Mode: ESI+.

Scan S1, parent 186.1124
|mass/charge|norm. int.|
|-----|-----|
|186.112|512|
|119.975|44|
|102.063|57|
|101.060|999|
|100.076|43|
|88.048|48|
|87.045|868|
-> The ion is C9H16NO3+. It comes off at 6.7 min.
Peak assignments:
- 87.045: C4H7O2+ (loss of C5H9NO)
- 100.076: C5H10NO+ (loss of C4H6O2)
- 101.060: C5H9O2+ (loss of C4H7NO)
- 186.112: precursor

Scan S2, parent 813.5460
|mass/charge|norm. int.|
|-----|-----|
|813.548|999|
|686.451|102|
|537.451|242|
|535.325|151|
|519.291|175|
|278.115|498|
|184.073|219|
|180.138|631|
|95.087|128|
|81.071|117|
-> Unknown. It comes off at 6.7 min.

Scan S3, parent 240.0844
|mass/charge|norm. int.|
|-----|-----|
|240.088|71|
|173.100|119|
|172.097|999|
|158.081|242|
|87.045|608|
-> C9H15NNaO5+; most likely C9H15NO5 as [M+Na]+. No structure assigned. Class: Carboxylic acids and derivatives. This ion alone may not settle the call. It comes off at 6.7 min.
Peak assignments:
- 87.045: C4H7O2+ (loss of C5H8NNaO3)
- 158.081: C7H12NO3+ (loss of C2H3NaO2)
- 172.097: C8H14NO3+ (loss of CHNaO2)

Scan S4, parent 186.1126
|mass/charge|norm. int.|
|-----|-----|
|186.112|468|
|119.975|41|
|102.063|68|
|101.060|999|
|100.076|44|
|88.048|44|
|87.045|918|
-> The ion is C9H16NO3+. It comes off at 6.8 min.
Peak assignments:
- 87.045: C4H7O2+ (loss of C5H9NO)
- 100.076: C5H10NO+ (loss of C4H6O2)
- 101.060: C5H9O2+ (loss of C4H7NO)
- 186.112: precursor

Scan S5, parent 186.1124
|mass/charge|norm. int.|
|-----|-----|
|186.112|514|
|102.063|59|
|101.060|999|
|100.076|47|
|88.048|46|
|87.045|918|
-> The ion is C9H16NO3+. It comes off at 6.9 min.
Peak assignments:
- 87.045: C4H7O2+ (loss of C5H9NO)
- 100.076: C5H10NO+ (loss of C4H6O2)
- 101.060: C5H9O2+ (loss of C4H7NO)
- 186.112: precursor

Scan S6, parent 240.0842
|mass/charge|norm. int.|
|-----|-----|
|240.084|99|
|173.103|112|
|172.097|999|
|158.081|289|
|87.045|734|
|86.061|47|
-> C9H15NNaO5+; most likely C9H15NO5 as [M+Na]+. No structure assigned. Class: Carboxylic acids and derivatives. This ion alone may not settle the call. It comes off at 6.9 min.
Peak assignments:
- 87.045: C4H7O2+ (loss of C5H8NNaO3)
- 158.081: C7H12NO3+ (loss of C2H3NaO2)
- 172.097: C8H14NO3+ (loss of CHNaO2)
- 240.084: precursor

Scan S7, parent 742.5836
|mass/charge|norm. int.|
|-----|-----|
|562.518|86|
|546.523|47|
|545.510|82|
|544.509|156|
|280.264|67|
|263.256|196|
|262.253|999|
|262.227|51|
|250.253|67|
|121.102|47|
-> Lipid HexCer 36:2;O3 (C42H79NO9, [M+H]+); chains and positions are not fixed. It comes off at 6.9 min.
Peak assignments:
- 121.102: C9H13+
- 250.253: C17H32N+
- 262.253: C18H32N+
- 280.264: C18H34NO+
- 544.509: C36H66NO2+ (loss of C6H14O7)
- 545.510: C40H65+ (loss of C2H15NO9)
- 546.523: C36H68NO2+ (loss of C6H12O7)
- 562.518: C36H68NO3+ (loss of C6H12O6)

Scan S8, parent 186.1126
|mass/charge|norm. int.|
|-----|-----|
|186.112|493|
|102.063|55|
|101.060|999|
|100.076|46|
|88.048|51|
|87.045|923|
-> The ion is C9H16NO3+. It comes off at 7.0 min.
Peak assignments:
- 87.045: C4H7O2+ (loss of C5H9NO)
- 100.076: C5H10NO+ (loss of C4H6O2)
- 101.060: C5H9O2+ (loss of C4H7NO)
- 186.112: precursor

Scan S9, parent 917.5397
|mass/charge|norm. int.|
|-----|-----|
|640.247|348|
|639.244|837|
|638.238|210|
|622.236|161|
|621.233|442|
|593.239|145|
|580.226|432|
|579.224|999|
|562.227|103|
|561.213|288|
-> No confident match or formula. It comes off at 7.0 min.

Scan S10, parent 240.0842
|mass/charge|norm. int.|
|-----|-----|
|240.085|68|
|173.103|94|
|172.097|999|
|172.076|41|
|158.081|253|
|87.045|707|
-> C9H15NNaO5+; most likely C9H15NO5 as [M+Na]+. No structure assigned. This ion alone may not settle the call. It comes off at 7.0 min.
Peak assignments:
- 87.045: C4H7O2+ (loss of C5H8NNaO3)
- 158.081: C7H12NO3+ (loss of C2H3NaO2)
- 172.097: C8H14NO3+ (loss of CHNaO2)
- 240.085: precursor

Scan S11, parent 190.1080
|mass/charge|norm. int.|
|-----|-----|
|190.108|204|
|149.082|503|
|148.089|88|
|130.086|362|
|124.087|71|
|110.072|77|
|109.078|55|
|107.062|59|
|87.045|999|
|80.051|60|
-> The ion is C8H16NO4+. It comes off at 7.0 min.
Peak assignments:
- 87.045: C4H7O2+ (loss of C4H9NO2)
- 130.086: C6H12NO2+ (loss of C2H4O2)
- 149.082: C6H13O4+ (loss of C2H3N)
- 190.108: precursor

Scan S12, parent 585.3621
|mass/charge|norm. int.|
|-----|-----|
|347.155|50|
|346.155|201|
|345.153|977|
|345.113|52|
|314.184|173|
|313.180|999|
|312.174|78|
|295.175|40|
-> No confident match or formula. It comes off at 7.0 min.

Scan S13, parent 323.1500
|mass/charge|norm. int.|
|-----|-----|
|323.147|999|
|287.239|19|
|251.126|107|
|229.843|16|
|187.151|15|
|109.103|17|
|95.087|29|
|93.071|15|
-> Unknown. It comes off at 7.0 min.

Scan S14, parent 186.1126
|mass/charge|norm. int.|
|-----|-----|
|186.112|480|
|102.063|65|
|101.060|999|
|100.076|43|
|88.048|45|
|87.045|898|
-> The ion is C9H16NO3+. It comes off at 7.1 min.
Peak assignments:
- 87.045: C4H7O2+ (loss of C5H9NO)
- 100.076: C5H10NO+ (loss of C4H6O2)
- 101.060: C5H9O2+ (loss of C4H7NO)
- 186.112: precursor

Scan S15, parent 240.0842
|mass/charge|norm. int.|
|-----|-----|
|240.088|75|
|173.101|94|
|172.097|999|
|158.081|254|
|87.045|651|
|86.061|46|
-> C9H15NNaO5+; most likely C9H15NO5 as [M+Na]+. No structure assigned. Class: Carboxylic acids and derivatives. This ion alone may not settle the call. It comes off at 7.1 min.
Peak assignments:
- 87.045: C4H7O2+ (loss of C5H8NNaO3)
- 158.081: C7H12NO3+ (loss of C2H3NaO2)
- 172.097: C8H14NO3+ (loss of CHNaO2)

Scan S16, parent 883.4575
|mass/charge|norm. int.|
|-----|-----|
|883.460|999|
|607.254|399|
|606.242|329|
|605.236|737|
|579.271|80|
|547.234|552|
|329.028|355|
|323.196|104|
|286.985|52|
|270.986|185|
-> Unknown. It comes off at 7.1 min.

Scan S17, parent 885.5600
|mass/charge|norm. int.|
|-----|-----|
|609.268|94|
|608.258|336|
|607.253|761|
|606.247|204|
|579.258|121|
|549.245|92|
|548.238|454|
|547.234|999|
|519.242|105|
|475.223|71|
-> No confident match or formula. It comes off at 7.1 min.

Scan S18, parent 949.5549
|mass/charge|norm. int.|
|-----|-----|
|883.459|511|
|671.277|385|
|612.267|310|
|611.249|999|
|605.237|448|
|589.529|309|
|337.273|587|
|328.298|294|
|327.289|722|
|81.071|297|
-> No confident match or formula. It comes off at 7.1 min.

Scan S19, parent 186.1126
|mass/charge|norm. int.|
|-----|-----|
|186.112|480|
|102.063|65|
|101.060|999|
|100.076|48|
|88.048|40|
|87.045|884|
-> The ion is C9H16NO3+. It comes off at 7.2 min.
Peak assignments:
- 87.045: C4H7O2+ (loss of C5H9NO)
- 100.076: C5H10NO+ (loss of C4H6O2)
- 101.060: C5H9O2+ (loss of C4H7NO)
- 186.112: precursor

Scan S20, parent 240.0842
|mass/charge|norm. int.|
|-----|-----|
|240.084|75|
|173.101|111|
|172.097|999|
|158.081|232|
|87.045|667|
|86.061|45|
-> C9H15NNaO5+; most likely C9H15NO5 as [M+Na]+. No structure assigned. Class: Carboxylic acids and derivatives. This ion alone may not settle the call. It comes off at 7.2 min.
Peak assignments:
- 86.061: C4H8NO+ (loss of C5H7NaO4)
- 87.045: C4H7O2+ (loss of C5H8NNaO3)
- 158.081: C7H12NO3+ (loss of C2H3NaO2)
- 172.097: C8H14NO3+ (loss of CHNaO2)
- 240.084: precursor

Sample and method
Organism or sample type: Zea mays
MS platform: Q-Exactive
Method: Q-Exactive LC-MS/MS
Health: infected
Dataset: 3D-Maize I
